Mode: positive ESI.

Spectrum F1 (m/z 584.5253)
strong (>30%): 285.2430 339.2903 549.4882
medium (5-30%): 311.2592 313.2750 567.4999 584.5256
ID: DG 14:0_18:1, C35H66O5, [M+NH4]+; diacylglycerol by its class-specific fragments. Double-bond positions are not determined. It comes off at 7.4 min.
Annotated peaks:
- 285.2430 C17H33O3+
- 311.2592 C19H35O3+
- 313.2750 C19H37O3+
- 339.2903 C21H39O3+
- 549.4882 C35H65O4+
- 567.4999 C35H67O5+
- 584.5256 C35H70NO5+ (precursor)

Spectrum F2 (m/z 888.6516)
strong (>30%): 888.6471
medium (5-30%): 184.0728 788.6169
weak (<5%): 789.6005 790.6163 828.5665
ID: phosphatidylcholine; PC 44:7; C52H90NO8P; [M+H]+. Only the total of carbons and double bonds is known. It comes off at 7.2 min.
Annotated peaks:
- 184.0728 C5H15NO4P+
- 888.6471 C52H91NO8P+ (precursor)

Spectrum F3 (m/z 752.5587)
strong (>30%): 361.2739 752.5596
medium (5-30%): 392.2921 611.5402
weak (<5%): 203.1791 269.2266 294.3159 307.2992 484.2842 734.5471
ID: [M+H]+ of PE O-38:5, C43H78NO7P. Estimated probability 0.99. It comes off at 7.3 min.
Annotated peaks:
- 294.3159 C20H40N+
- 307.2992 C21H39O+
- 361.2739 C23H37O3+
- 484.2842 C25H43NO6P+
- 611.5402 C41H71O3+
- 734.5471 C43H77NO6P+
- 752.5596 C43H79NO7P+ (precursor)

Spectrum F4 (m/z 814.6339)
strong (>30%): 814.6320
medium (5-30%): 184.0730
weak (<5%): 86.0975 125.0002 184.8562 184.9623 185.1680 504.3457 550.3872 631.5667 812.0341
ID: [M+H]+ of PC 38:2, C46H88NO8P (rule-based lipid annotation). It comes off at 7.2 min.
Annotated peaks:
- 86.0975 C5H12N+
- 125.0002 C2H6O4P+
- 184.0730 C5H15NO4P+
- 550.3872 C28H57NO7P+
- 814.6320 C46H89NO8P+ (precursor)

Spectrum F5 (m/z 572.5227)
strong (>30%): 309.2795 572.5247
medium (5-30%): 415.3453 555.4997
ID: Likely formula C34H66O5 ([M+NH4]+, ion C34H70NO5+). Class: Fatty Acyls. Estimated probability 0.98. It comes off at 7.3 min.
Annotated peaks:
- 309.2795 C20H37O2+
- 555.4997 C34H67O5+
- 572.5247 C34H70NO5+ (precursor)
Candidates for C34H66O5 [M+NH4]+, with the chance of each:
- CCCCCCCCC=CCCCCCCCC(=O)OCCOCCOCCOCCCCCCCCCC (in silico), p=20%
- other, p=80%

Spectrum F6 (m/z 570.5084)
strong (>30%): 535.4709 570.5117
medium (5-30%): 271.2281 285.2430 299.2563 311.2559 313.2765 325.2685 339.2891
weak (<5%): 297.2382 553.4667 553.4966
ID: Likely formula C34H64O5 ([M+NH4]+, ion C34H68NO5+). Class: Glycerolipids. Estimated probability 0.98. It comes off at 7.2 min.
Annotated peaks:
- 271.2281 C16H31O3+
- 285.2430 C17H33O3+
- 299.2563 C18H35O3+
- 311.2559 C19H35O3+
- 339.2891 C21H39O3+
- 535.4709 C34H63O4+
- 570.5117 C34H68NO5+ (precursor)

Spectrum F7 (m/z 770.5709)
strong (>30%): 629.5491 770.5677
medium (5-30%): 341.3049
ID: Ion formula C43H81NO8P+; adduct and structure open. Class: Glycerophospholipids. Estimated probability 0.99. It comes off at 7.4 min.
Annotated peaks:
- 341.3049 C21H41O3+
- 629.5491 C41H73O4+
- 770.5677 C43H81NO8P+ (precursor)

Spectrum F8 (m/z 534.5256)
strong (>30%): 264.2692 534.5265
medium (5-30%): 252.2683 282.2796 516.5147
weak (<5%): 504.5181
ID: Ion formula C35H68NO2+; adduct and structure open. Class: Sphingolipids. Estimated probability 1.00. It comes off at 7.1 min.
Annotated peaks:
- 252.2683 C17H34N+
- 264.2692 C18H34N+
- 282.2796 C18H36NO+
- 516.5147 C35H66NO+
- 534.5265 C35H68NO2+ (precursor)

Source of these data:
Organism: Homo sapiens
Strain: HuH-7_Lok
Genotype: PNPLA3 I148M variant overexpression
Material: HuH-7_Lok liver cell line cells
Dose: 200 µM oleate for 24 h
Treatment: BSA-oleate
Medium: delipidated serum DMEM
Data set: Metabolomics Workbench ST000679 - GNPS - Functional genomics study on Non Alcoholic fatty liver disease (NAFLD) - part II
Keywords: Metabolomics Workbench, ST000679, MS analysis
